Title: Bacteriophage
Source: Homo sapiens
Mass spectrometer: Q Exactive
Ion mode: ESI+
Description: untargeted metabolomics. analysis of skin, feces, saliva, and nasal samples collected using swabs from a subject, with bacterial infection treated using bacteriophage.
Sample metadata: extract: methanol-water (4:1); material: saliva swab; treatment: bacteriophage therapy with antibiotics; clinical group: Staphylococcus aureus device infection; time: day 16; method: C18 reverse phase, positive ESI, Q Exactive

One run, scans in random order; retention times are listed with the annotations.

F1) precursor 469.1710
strong (>30%): 85.0287 [C4H5O2+] 127.0391 [C6H7O3+] 181.0863 [C10H13O3+] 193.0858 [C11H13O3+] 209.0814 [C11H13O4+] 289.1068 [C16H17O5+] 307.1177 [C16H19O6+] 469.1685 [C22H29O11+ precursor]
medium (5-30%): 81.0336 [C5H5O+] 99.0442 [C5H7O2+] 103.0390 [C4H7O3+] 145.0496 [C6H9O4+] 179.0702 [C10H11O3+] 187.0756 [C12H11O2+] 201.0908 [C13H13O2+] 211.0760 [C14H11O2+] 211.0968 [C11H15O4+] 219.1021 [C13H15O3+] 229.0870 [C14H13O3+] 232.0715 239.0918 [C12H15O5+] 261.1137
F2) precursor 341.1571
strong (>30%): 341.1581 [C15H26NaO7+ precursor]
medium (5-30%): 195.0992 [C9H16NaO3+] 281.1458 301.1264 [C12H22NaO7+] 323.1473 [C15H24NaO6+]
F3) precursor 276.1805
strong (>30%): 87.0442 [C4H7O2+] 199.0967 [C10H15O4+] 276.1811 [C13H26NO5+ precursor]
medium (5-30%): 127.0756 [C7H11O2+] 155.0701 157.0859 [C8H13O3+] 217.1078 [C10H17O5+] 256.2531
F4) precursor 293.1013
strong (>30%): 221.0810 [C12H13O4+] 293.1006 [C15H17O6+ precursor]
medium (5-30%): 85.0286 [C4H5O2+] 99.0441 [C5H7O2+] 123.0438 [C7H7O2+] 191.0702 [C11H11O3+] 194.0578 [C10H10O4+•] 204.0783 [C12H12O3+•] 205.0864 [C12H13O3+] 206.0576 [C11H10O4+•] 208.0731 [C11H12O4+•] 219.0652 [C12H11O4+] 219.1012 [C13H15O3+] 233.0816 [C13H13O4+] 247.0961 [C14H15O4+] 249.0763 [C13H13O5+] 250.0845 [C13H14O5+•] 251.0914 [C13H15O5+] 262.0839 [C14H14O5+•] 263.0924 [C14H15O5+] 275.0916 [C15H15O5+] 278.0794 [C14H14O6+•]
F5) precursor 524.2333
strong (>30%): 185.0809 [C9H13O4+]
medium (5-30%): 87.0442 [C4H7O2+] 115.0389 [C5H7O3+] 133.0496 [C5H9O4+] 153.0552 [C8H9O3+] 197.0809 [C10H13O4+] 209.0817 [C11H13O4+] 227.0910 [C11H15O5+] 280.7272 281.1029 [C14H17O6+]
weak (<5%): 69.0339 354.1507

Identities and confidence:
F1 (469.1710): The ion is C22H29O11+. This ion alone may not settle the call. Elutes at 2.28 min.
F2 (341.1571): The ion is C15H26NaO7+. Elutes at 1.37 min.
F3 (276.1805): The ion is C13H26NO5+. Elutes at 1.37 min.
F4 (293.1013): Level 4: C15H16O6 | [M+H]+. Elutes at 2.03 min.
F5 (524.2333): C22H38NO13+; most likely C22H34O13 as [M+NH4]+. No structure assigned. Elutes at 2.01 min.
